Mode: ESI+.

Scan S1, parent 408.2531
107.0855 / 100 (C8H11+)
189.1272 / 63 (C13H17O+)
161.1324 / 61 (C12H17+)
119.0855 / 19 (C9H11+)
408.2531 / 16 (C26H34NO3+ precursor)
133.1011 / 15 (C10H13+)
376.2269 / 14 (C25H30NO2+ (loss of CH4O))
161.0960 / 14 (C11H13O+)
105.0699 / 12 (C8H9+)
131.0855 / 11 (C10H11+)
What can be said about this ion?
The ion is C26H34NO3+. Elutes at 4.1 min.

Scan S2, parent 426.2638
107.0855 / 100 (C8H11+)
189.1272 / 83 (C13H17O+)
161.1324 / 61 (C12H17+)
188.1068 / 29 (C12H14NO+)
133.1011 / 21 (C10H13+)
119.0855 / 17 (C9H11+)
161.0960 / 13 (C11H13O+)
105.0698 / 11 (C8H9+)
131.0855 / 10 (C10H11+)
426.2634 / 7 (C26H36NO4+ precursor)
Identity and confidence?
The ion is C26H36NO4+. Elutes at 4.1 min.

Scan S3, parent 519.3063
189.1272 / 100 (C13H17O+)
107.0855 / 79 (C8H11+)
161.1324 / 59 (C12H17+)
188.1069 / 29 (C12H14NO+)
133.1011 / 18 (C10H13+)
119.0855 / 13 (C9H11+)
161.0961 / 11 (C11H13O+)
131.0855 / 10 (C10H11+)
376.2269 / 9 (C25H30NO2+ (loss of C3H13NO5))
105.0699 / 8 (C8H9+)
Best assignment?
[M+H]+ of C28H42N2O7; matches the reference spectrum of COC1CCC=C(C)C(=O)Nc2cc(O)cc(c2)CC(C)CC(OC)C(O)C(C)C=C(C)C1OC(N)=O. (Macrolactams). Elutes at 4.2 min.

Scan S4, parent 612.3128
376.1388 / 100 (C19H22NO7+)
107.0854 / 68 (C8H11+)
177.1272 / 62 (C12H17O+)
159.1167 / 46 (C12H15+)
205.1221 / 40 (C13H17O2+)
266.1020 / 28 (C13H16NO5+)
187.1115 / 24 (C13H15O+)
119.0854 / 24 (C9H11+)
111.0439 / 15 (C6H7O2+)
133.1010 / 14 (C10H13+)
Annotation?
Likely formula C29H42N2O11 ([M+NH4]+, ion C29H46N3O11+). Another ion of the same compound would help confirm this. Elutes at 4.2 min.

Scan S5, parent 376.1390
262.0709 / 100 (C13H12NO5+ (loss of C6H10O2))
316.1178 / 95 (C17H18NO5+ (loss of C2H4O2))
288.1229 / 86 (C16H18NO4+ (loss of C3H4O3))
376.1394 / 85 (C19H22NO7+ precursor)
284.0918 / 67 (C16H14NO4+ (loss of C3H8O3))
256.0965 / 66 (C15H14NO3+ (loss of C4H8O4))
232.0602 / 64 (C12H10NO4+ (loss of C7H12O3))
270.1121 / 62 (C16H16NO3+ (loss of C3H6O4))
228.1015 / 49 (C14H14NO2+ (loss of C5H8O5))
298.1074 / 47 (C17H16NO4+ (loss of C2H6O3))
Annotation?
Likely formula C19H21NO7 ([M+H]+, ion C19H22NO7+). Elutes at 4.2 min.

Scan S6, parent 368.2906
368.2905 / 100 (C20H38N3O3+ precursor)
280.2268 / 11 (C17H30NO2+ (loss of C3H8N2O))
319.2377 / 10 (C19H31N2O2+ (loss of CH7NO))
262.2163 / 6 (C17H28NO+ (loss of C3H10N2O2))
298.2373 / 4 (C17H32NO3+ (loss of C3H6N2))
301.2271 / 2 (C19H29N2O+ (loss of CH9NO2))
337.2481 / 2 (C19H33N2O3+ (loss of CH5N))
350.2798 / 1 (C20H36N3O2+ (loss of H2O))
320.2411 / 1
288.1954 / 1
Annotation?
Likely formula C20H37N3O3 ([M+H]+, ion C20H38N3O3+). Likely class: Prenol lipids. Elutes at 4.2 min.
Possible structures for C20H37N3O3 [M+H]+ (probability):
- C=C(CCCO)C1CCC(C)(O)C2CCC(O)(CCNC(=N)NC)C2C1 (0.36)
- other (0.64)

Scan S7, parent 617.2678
556.2513 / 100 (C28H39NNaO9+ (loss of CH3NO2))
524.2249 / 42 (C27H35NNaO8+ (loss of C2H7NO3))
557.2547 / 18
617.2678 / 11 (C29H42N2NaO11+ precursor)
538.2404 / 8 (C28H37NNaO8+ (loss of CH5NO3))
525.2285 / 7
399.1287 / 6 (C18H23O10+)
320.1101 / 6 (C14H19NNaO6+)
506.2141 / 6
573.2795 / 2
What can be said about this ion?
Likely formula C29H42N2O11 ([M+Na]+, ion C29H42N2NaO11+). Elutes at 4.2 min.

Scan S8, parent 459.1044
459.1048 / 100 (C24H20NaO8+ precursor)
343.0939 / 85 (C20H16NaO4+ (loss of C4H4O4))
311.0676 / 61 (C19H12NaO3+ (loss of C5H8O5))
300.0755 / 51 (C18H13NaO3+•)
289.0857 / 28 (C19H13O3+ (loss of C5H7NaO5))
153.0158 / 21 (C5H6NaO4+)
301.0827 / 19 (C18H14NaO3+ (loss of C6H6O5))
139.0000 / 16 (C4H4NaO4+)
344.0973 / 10
441.0945 / 9 (C24H18NaO7+ (loss of H2O))
Which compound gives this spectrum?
The ion is C24H20NaO8+. Elutes at 4.2 min.

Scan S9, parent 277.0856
277.0858 / 100 (C18H13O3+ precursor)
259.0752 / 22 (C18H11O2+ (loss of H2O))
231.0802 / 8 (C17H11O+ (loss of CH2O2))
183.0439 / 7 (C12H7O2+ (loss of C6H6O))
199.0388 / 7 (C12H7O3+ (loss of C6H6))
249.0909 / 5 (C17H13O2+ (loss of CO))
260.0786 / 2
115.0752 / 2
221.0960 / 1 (C16H13O+ (loss of C2O2))
162.1276 / 1
Which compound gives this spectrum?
The ion is C18H13O3+. Elutes at 4.2 min.

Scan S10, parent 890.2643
289.0855 / 100 (C19H13O3+)
321.1118 / 46 (C20H17O4+)
419.1121 / 29 (C24H19O7+)
285.0907 / 23 (C20H13O2+)
277.0857 / 17 (C18H13O3+)
141.0180 / 16 (C6H5O4+)
279.1013 / 15 (C18H15O3+)
303.1012 / 15 (C20H15O3+)
261.0907 / 10 (C18H13O2+)
290.0888 / 8
What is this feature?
Likely formula C24H20O8 ([2M+NH4]+, ion C48H44NO16+). Another ion of the same compound would help confirm this. Elutes at 4.2 min.

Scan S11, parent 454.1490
289.0853 / 100 (C19H13O3+ (loss of C5H11NO5))
285.0905 / 29 (C20H13O2+ (loss of C4H11NO6))
277.0855 / 26 (C18H13O3+ (loss of C6H11NO5))
261.0906 / 23 (C18H13O2+ (loss of C6H11NO6))
141.0179 / 19 (C6H5O4+)
279.1011 / 15 (C18H15O3+ (loss of C6H9NO5))
321.1115 / 14 (C20H17O4+ (loss of C4H7NO4))
303.1010 / 11 (C20H15O3+ (loss of C4H9NO5))
290.0886 / 10
275.1062 / 8 (C19H15O2+ (loss of C5H9NO6))
What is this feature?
Likely formula C24H20O8 ([M+NH4]+, ion C24H24NO8+). Elutes at 4.2 min.
Possible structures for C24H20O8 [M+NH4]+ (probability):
- Terfestatin C, O=C(O)C1=CC(O)C(O)C(Oc2c(-c3ccccc3)cc(O)c(-c3ccccc3)c2O)O1 (0.08)
- O=C(O)C1=CC(O)C(O)C(Oc2cc(-c3ccccc3)c(O)c(O)c2-c2ccccc2)O1 (in silico) (0.04)
- other (0.88)

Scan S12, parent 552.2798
110.0600 / 100 (C6H8NO+)
187.1116 / 39 (C13H15O+)
159.1168 / 38 (C12H15+)
175.1116 / 27 (C12H15O+)
195.0651 / 18 (C10H11O4+)
149.0962 / 14 (C10H13O+)
107.0854 / 13 (C8H11+)
119.0855 / 12 (C9H11+)
173.0962 / 12 (C12H13O+)
227.0911 / 11 (C11H15O5+)
What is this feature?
The ion is C28H42NO10+. Elutes at 4.2 min.

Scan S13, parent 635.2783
561.2416 / 100 (C26H38N2NaO10+ (loss of C3H6O2))
533.2465 / 80 (C25H38N2NaO9+ (loss of C4H6O3))
295.1151 / 77 (C13H20NaO6+)
500.2255 / 72 (C25H35NNaO8+ (loss of C4H9NO4))
472.2303 / 66 (C24H35NNaO7+ (loss of C5H9NO5))
258.1464 / 59 (C14H21NNaO2+)
530.2720 / 47 (C27H41NNaO8+ (loss of C2H3NO4))
339.1048 / 34 (C14H20NaO8+)
498.2454 / 28 (C26H37NNaO7+ (loss of C3H7NO5))
228.1355 / 19 (C13H19NNaO+)
Identity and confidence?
The ion is C29H44N2NaO12+. Another ion of the same compound would help confirm this. Elutes at 4.2 min.

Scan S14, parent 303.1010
303.1013 / 100 (C20H15O3+ precursor)
285.0907 / 52 (C20H13O2+ (loss of H2O))
257.0959 / 15 (C19H13O+ (loss of CH2O2))
275.1065 / 12 (C19H15O2+ (loss of CO))
123.0803 / 5
286.0938 / 5
229.1009 / 5 (C18H13+ (loss of C2H2O3))
260.0829 / 4
267.0805 / 3 (C20H11O+ (loss of 2 H2O))
261.0905 / 3 (C18H13O2+ (loss of C2H2O))
Identity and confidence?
The ion is C20H15O3+. Elutes at 4.2 min.

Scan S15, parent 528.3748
227.1753 / 100 (C12H23N2O2+)
199.1804 / 32 (C11H23N2O+)
171.1127 / 32 (C8H15N2O2+)
326.2436 / 19 (C17H32N3O3+)
203.1389 / 14 (C9H19N2O3+)
302.2071 / 11 (C14H28N3O4+)
298.2122 / 9 (C15H28N3O3+)
228.1789 / 7
143.1179 / 7 (C7H15N2O+)
284.1968 / 6 (C14H26N3O3+)
Annotation?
Likely formula C26H49N5O6 ([M+H]+, ion C26H50N5O6+). Elutes at 4.2 min.

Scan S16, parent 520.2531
187.1116 / 100 (C13H15O+)
159.1168 / 72 (C12H15+)
172.0882 / 15 (C12H12O+•)
151.0753 / 14 (C9H11O2+)
175.1117 / 14 (C12H15O+)
131.0854 / 13 (C10H11+)
189.1273 / 13 (C13H17O+)
159.0804 / 13 (C11H11O+)
107.0854 / 12 (C8H11+)
149.0960 / 12 (C10H13O+)
Which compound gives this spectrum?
The ion is C27H38NO9+. Elutes at 4.2 min.

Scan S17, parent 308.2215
308.2217 / 100 (C18H30NO3+ precursor)
290.2112 / 87 (C18H28NO2+ (loss of H2O))
272.2007 / 51 (C18H26NO+ (loss of 2 H2O))
107.0855 / 39 (C8H11+)
151.0753 / 35 (C9H11O2+ (loss of C9H19NO))
133.0647 / 19 (C9H9O+ (loss of C9H21NO2))
105.0699 / 19 (C8H9+)
109.1011 / 17 (C8H13+ (loss of C10H17NO3))
147.1167 / 13 (C11H15+ (loss of C7H15NO3))
291.2146 / 12
Best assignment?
The ion is C18H30NO3+. Elutes at 4.3 min.

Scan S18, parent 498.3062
269.2262 / 100 (C20H29+)
229.1951 / 41 (C17H25+)
297.2209 / 36
227.1793 / 30 (C17H23+)
267.2106 / 26 (C20H27+)
123.1168 / 21 (C9H15+)
287.2368 / 21 (C20H31O+)
141.0181 / 21 (C6H5O4+)
147.1167 / 21 (C11H15+)
159.1168 / 19 (C12H15+)
Best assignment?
Likely formula C26H40O8 ([M+NH4]+, ion C26H44NO8+). Elutes at 4.3 min.

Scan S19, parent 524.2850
236.0915 / 100 (C12H14NO4+)
268.1176 / 31 (C13H18NO5+)
208.0966 / 25 (C11H14NO3+)
152.0341 / 25 (C7H6NO3+)
107.0854 / 14 (C8H11+)
189.1272 / 13 (C13H17O+)
238.1071 / 13 (C12H16NO4+)
161.1323 / 10 (C12H17+)
220.0966 / 10 (C12H14NO3+)
192.1016 / 9 (C11H14NO2+)
Identity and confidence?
Likely formula C27H41NO9 ([M+H]+, ion C27H42NO9+). Another ion of the same compound would help confirm this. Elutes at 4.3 min.

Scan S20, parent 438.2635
107.0854 / 100 (C8H11+)
161.1324 / 63 (C12H17+)
189.1272 / 57 (C13H17O+)
119.0855 / 24 (C9H11+)
290.0891 / 24
218.1174 / 17 (C13H16NO2+)
161.0960 / 15 (C11H13O+)
133.1010 / 15 (C10H13+)
105.0699 / 15 (C8H9+)
289.0856 / 13
Annotation?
The ion is C27H36NO4+. Elutes at 4.3 min.

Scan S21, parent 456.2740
107.0854 / 100 (C8H11+)
394.3426 / 61
189.1272 / 59 (C13H17O+)
161.1324 / 58 (C12H17+)
218.1174 / 39 (C13H16NO2+)
133.1011 / 18 (C10H13+)
119.0855 / 18 (C9H11+)
161.0960 / 12 (C11H13O+)
105.0698 / 12 (C8H9+)
131.0854 / 9 (C10H11+)
Best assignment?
The ion is C27H38NO5+. Elutes at 4.3 min.

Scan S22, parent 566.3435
189.1272 / 100 (C13H17O+)
161.1324 / 53 (C12H17+)
107.0854 / 52 (C8H11+)
218.1174 / 42 (C13H16NO2+)
438.2635 / 17 (C27H36NO4+ (loss of C2H12N2O4))
350.0843 / 13
133.1011 / 12 (C10H13+)
161.0960 / 10 (C11H13O+)
119.0855 / 9 (C9H11+)
250.1435 / 9
Best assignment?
Level 3: related to the [M+NH4]+ ion of a known compound, COC1CCC=C(C)C(=O)Nc2cc(O)cc(c2)CC(C)CC(OC)C(O)C(C)C=C(C)C1OC(N)=O, with +CH2O (+30.0106 Da). 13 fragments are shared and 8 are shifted. Ion C29H48N3O8+, neutral C29H44N2O8. Treat the relationship as a lead only. Elutes at 4.3 min.

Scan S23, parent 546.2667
546.2670 / 100 (C27H41NNaO9+ precursor)
514.2408 / 15 (C26H37NNaO8+ (loss of CH4O))
174.0161 / 7 (C7H5NNaO3+)
290.0997 / 4 (C13H17NNaO5+)
363.2141 / 3 (C19H32NaO5+ (loss of C8H9NO4))
345.2031 / 3 (C19H30NaO4+)
528.2569 / 3 (C27H39NNaO8+ (loss of H2O))
496.2302 / 3
515.2454 / 2
260.0888 / 1 (C12H15NNaO4+)
Which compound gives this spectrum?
Likely formula C27H41NO9 ([M+Na]+, ion C27H41NNaO9+). Elutes at 4.3 min.

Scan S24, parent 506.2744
236.0916 / 100 (C12H14NO4+)
152.0341 / 69 (C7H6NO3+)
192.1016 / 29 (C11H14NO2+)
107.0855 / 27 (C8H11+)
208.0967 / 27 (C11H14NO3+)
246.1124 / 19 (C14H16NO3+)
220.0968 / 19 (C12H14NO3+)
178.0862 / 17 (C10H12NO2+)
268.1180 / 17 (C13H18NO5+)
238.1071 / 14 (C12H16NO4+)
What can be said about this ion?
Likely formula C27H39NO8 ([M+H]+, ion C27H40NO8+). Elutes at 4.3 min.
Possible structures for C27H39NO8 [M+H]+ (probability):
- COC1CCC=C(C)C(=O)NC2=CC(=O)C(O)=C(CC(C)CC(OC)C(O)C(C)C=C(C)C1O)C2=O (in silico) (0.12)
- other (0.88)

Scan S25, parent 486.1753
293.1168 / 100 (C19H17O3+ (loss of C6H11NO6))
261.0907 / 62 (C18H13O2+)
278.0934 / 22 (C18H14O3+•)
294.1200 / 11
262.0940 / 6
358.1194 / 3
279.0968 / 2
141.0180 / 2
243.0801 / 1
285.0906 / 1
Which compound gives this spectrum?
Level 3: C25H24O9 | [M+NH4]+ | Echoside B or isomer | COc1c(-c2ccccc2)cc(OC2OC(C(=O)O)C(O)C(O)C2O)c(-c2ccccc2)c1O. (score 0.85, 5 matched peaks). Elutes at 4.4 min.

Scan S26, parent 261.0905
261.0909 / 100 (C18H13O2+ precursor)
243.0803 / 10 (C18H11O+ (loss of H2O))
215.0855 / 4 (C17H11+ (loss of CH2O2))
233.0959 / 4 (C17H13O+ (loss of CO))
183.0440 / 3 (C12H7O2+ (loss of C6H6))
201.1232 / 3
169.0857 / 2
172.0755 / 1
244.0828 / 1
102.0913 / 1
Identity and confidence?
Likely formula C18H12O2 ([M+H]+, ion C18H13O2+). Elutes at 4.4 min.

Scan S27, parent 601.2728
304.1154 / 100 (C14H19NNaO5+)
540.2564 / 62 (C28H39NNaO8+ (loss of CH3NO2))
496.2668 / 33 (C27H39NNaO6+ (loss of C2H3NO4))
201.1231 / 17 (C9H17N2O3+)
401.2392 / 12
601.2732 / 11 (C29H42N2NaO10+ precursor)
541.2597 / 9
508.2302 / 9 (C27H35NNaO7+ (loss of C2H7NO3))
305.1194 / 9
464.2403 / 7 (C26H35NNaO5+ (loss of C3H7NO5))
Best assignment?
Likely formula C29H42N2O10 ([M+Na]+, ion C29H42N2NaO10+). Elutes at 4.6 min.

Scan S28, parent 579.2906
159.1168 / 100 (C12H15+)
192.1017 / 95 (C11H14NO2+)
222.1124 / 86 (C12H16NO3+)
205.1221 / 74 (C13H17O2+)
187.1117 / 56 (C13H15O+)
168.0654 / 52 (C8H10NO3+)
107.0855 / 51 (C8H11+)
178.0861 / 50 (C10H12NO2+)
176.0705 / 50 (C10H10NO2+)
175.1115 / 46 (C12H15O+)
Identity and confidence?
The ion is C29H43N2O10+. Elutes at 4.6 min.

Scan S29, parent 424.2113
424.2115 / 100 (C25H30NO5+ precursor)
107.0855 / 19 (C8H11+)
159.1167 / 18 (C12H15+)
316.1177 / 16 (C17H18NO5+ (loss of C8H12))
406.2010 / 15 (C25H28NO4+ (loss of H2O))
184.0603 / 15 (C8H10NO4+)
290.1386 / 13 (C16H20NO4+ (loss of C9H10O))
392.1853 / 13 (C24H26NO4+ (loss of CH4O))
264.0864 / 13 (C13H14NO5+ (loss of C12H16))
187.1118 / 12 (C13H15O+)
What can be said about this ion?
The ion is C25H30NO5+. Elutes at 4.8 min.

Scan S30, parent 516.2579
159.1167 / 100 (C12H15+)
187.1116 / 37 (C13H15O+)
107.0854 / 31 (C8H11+)
191.1428 / 28 (C13H19O+)
236.0916 / 15 (C12H14NO4+)
452.2064 / 15 (C26H30NO6+ (loss of C2H8O2))
262.0708 / 15 (C13H12NO5+)
204.0654 / 12 (C11H10NO3+)
184.0603 / 12 (C8H10NO4+)
376.1386 / 11 (C19H22NO7+ (loss of C9H16O))
Best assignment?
The ion is C28H38NO8+. Elutes at 4.8 min.

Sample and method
Source: Streptomyces sp.
Instrument: Q Exactive
Study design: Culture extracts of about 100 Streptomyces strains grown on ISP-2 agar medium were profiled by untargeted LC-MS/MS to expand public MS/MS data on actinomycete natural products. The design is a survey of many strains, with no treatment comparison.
This injection: time: 14 days; medium: ISP-2 agar; material: culture extract; method: C18 reversed phase, positive mode DDA, Q Exactive; extract: methanol
Study: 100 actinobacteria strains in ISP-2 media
